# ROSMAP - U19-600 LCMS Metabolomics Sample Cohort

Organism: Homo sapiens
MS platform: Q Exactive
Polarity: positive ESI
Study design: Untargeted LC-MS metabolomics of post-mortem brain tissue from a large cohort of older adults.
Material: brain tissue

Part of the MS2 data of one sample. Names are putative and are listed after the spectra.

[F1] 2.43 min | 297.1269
104.0533 100 C4H10NS+
56.0503 45 C3H6N+
166.0863 15 C9H12NO2+
120.0812 11 C8H10N+
297.1308 8 C14H21N2O3S+ precursor
61.0115 8 C2H5S+
231.0613 7
114.0666 5
106.0492 4 C3H8NO3+
261.1341 4
74.0608 4
167.0899 3
251.1219 3
95.0862 3
105.0566 3
111.0809 2
63.0073 2
91.8876 2
224.2792 2
194.8646 2
202.1946 2
[F2] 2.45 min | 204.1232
123.0807 100 C8H11O+ (loss of CH7NO3)
187.0965 78 C9H15O4+ (loss of NH3)
141.0910 42 C8H13O2+ (loss of CH5NO2)
169.0859 39 C9H13O3+ (loss of H2O + NH3)
151.0754 36 C9H11O2+ (loss of 2 H2O + NH3)
81.0705 21 C6H9+
95.0860 21 C7H11+
124.0840 10
188.0999 8
79.0548 8 C6H7+
105.0702 8 C8H9+ (loss of CH9NO4)
152.0789 4
109.0652 4
170.0893 3
142.0944 3
101.0237 3
128.9509 3
163.9402 2
[F3] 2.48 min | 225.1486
139.0755 100 C8H11O2+ (loss of C5H10O)
123.0807 72 C8H11O+
149.0962 66 C10H13O+ (loss of C3H8O2)
121.1013 57 C9H13+
119.0858 52 C9H11+
99.0446 46 C5H7O2+
207.1381 40 C13H19O2+ (loss of H2O)
90.9772 31
125.0963 27 C8H13O+
161.1325 26 C12H17+ (loss of CH2O2 + H2O)
111.0808 25 C7H11O+
165.1275 24 C11H17O+ (loss of C2H4O2)
109.1016 24 C8H13+
225.1486 24 C13H21O3+ precursor
97.0653 24 C6H9O+
93.0704 23 C7H9+
139.1118 23 C9H15O+ (loss of C4H6O2)
143.1069 22 C8H15O2+ (loss of C5H6O)
71.0498 21 C4H7O+
109.0652 20 C7H9O+
107.0859 19 C8H11+
167.1069 19 C10H15O2+ (loss of C3H6O)
189.1274 17 C13H17O+ (loss of 2 H2O)
95.0860 17 C7H11+
179.1429 17 C12H19O+ (loss of CH2O2)
169.0859 15 C9H13O3+ (loss of C4H8)
121.0651 15 C8H9O+
69.0342 15 C4H5O+
85.0654 14 C5H9O+
81.0706 14 C6H9+
135.0806 14 C9H11O+ (loss of C4H10O2)
133.1015 14 C10H13+ (loss of C3H8O3)
147.1167 13 C11H15+ (loss of C2H6O3)
95.0496 13 C6H7O+
67.0551 13 C5H7+
131.0855 13 C10H11+ (loss of C3H10O3)
[F4] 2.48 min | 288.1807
143.1069 100 C8H15O2+
125.0964 31 C8H13O+
209.1537 28 C13H21O2+ (loss of CH5NO3)
207.1380 27 C13H19O2+ (loss of CH7NO3)
149.0963 17 C10H13O+
90.9772 16
225.1487 15 C13H21O3+ (loss of CH5NO2)
169.0862 15 C9H13O3+
99.0445 12 C5H7O2+
133.1012 11 C10H13+
121.1015 10 C9H13+
127.0758 9 C7H11O2+
107.0862 9 C8H11+
191.1433 9 C13H19O+ (loss of CH7NO4)
151.1119 8 C10H15O+
85.0655 8 C5H9O+
71.0499 8 C4H7O+
101.0603 8 C5H9O2+
123.0812 7 C8H11O+
153.0910 7 C9H13O2+
227.1272 7
193.8555 7
119.0861 6 C9H11+
248.8998 6
209.1166 6
97.1017 6 C7H13+
109.0652 6 C7H9O+
179.0699 6
132.0119 5
95.0498 5 C6H7O+
280.2404 5
97.0653 5 C6H9O+
202.8960 5
70.0659 4 C4H8N+
109.1015 4
[F5] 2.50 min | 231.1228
83.0862 100 C6H11+
175.0966 64 C8H15O4+ (loss of C3H4O)
157.0861 42 C8H13O3+ (loss of C3H6O2)
231.1228 40 C11H19O5+ precursor
111.0809 40 C7H11O+
213.1121 31 C11H17O4+ (loss of H2O)
95.0861 29 C7H11+
170.1176 27
55.0551 25 C4H7+
69.0705 16 C5H9+
139.0755 15 C8H11O2+ (loss of C3H8O3)
129.0912 13 C7H13O2+
57.0344 12 C3H5O+
179.1068 12
197.1176 9
107.0860 9 C8H11+
149.0963 8 C10H13O+ (loss of CH6O4)
196.1333 8
151.1118 8 C10H15O+ (loss of CH4O4)
215.1277 7
84.0895 7
93.0704 6 C7H9+
176.1002 6
164.9301 6
153.0913 6 C9H13O2+ (loss of C2H6O3)
208.9555 6
188.1284 6
133.1015 5 C10H13+ (loss of CH6O5)
97.0652 5 C6H9O+
214.1159 5
81.0707 5 C6H9+
119.0859 5 C9H11+
123.0807 5 C8H11O+
112.0840 4
67.0550 4 C5H7+
177.0911 4

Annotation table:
F1 (297.1269): [M+H]+ of C14H20N2O3S: H-Met-Phe-OH, CSCCC(N)C(=O)NC(Cc1ccccc1)C(=O)O, or an isomer much like it. Likely class: Carboxylic acids and derivatives.
Structure candidates for C14H20N2O3S [M+H]+, most likely first: 92% H-Met-Phe-OH, CSCCC(N)C(=O)NC(Cc1ccccc1)C(=O)O; 8% other
F2 (204.1232): Ion formula C9H18NO4+; adduct and structure open. (p = 1.00)
F3 (225.1486): Ion formula C13H21O3+; adduct and structure open. (p = 1.00)
F4 (288.1807): Ion formula C14H26NO5+; adduct and structure open. (p = 0.99)
F5 (231.1228): Ion C11H19O5+, likely [M+H]+ of C11H18O5; structure open.
Structure candidates for C11H18O5 [M+H]+, most likely first: 28% 8-(oxiran-2-ylmethoxy)-8-oxooctanoic acid, O=C(O)CCCCCCC(=O)OCC1CO1; 72% other
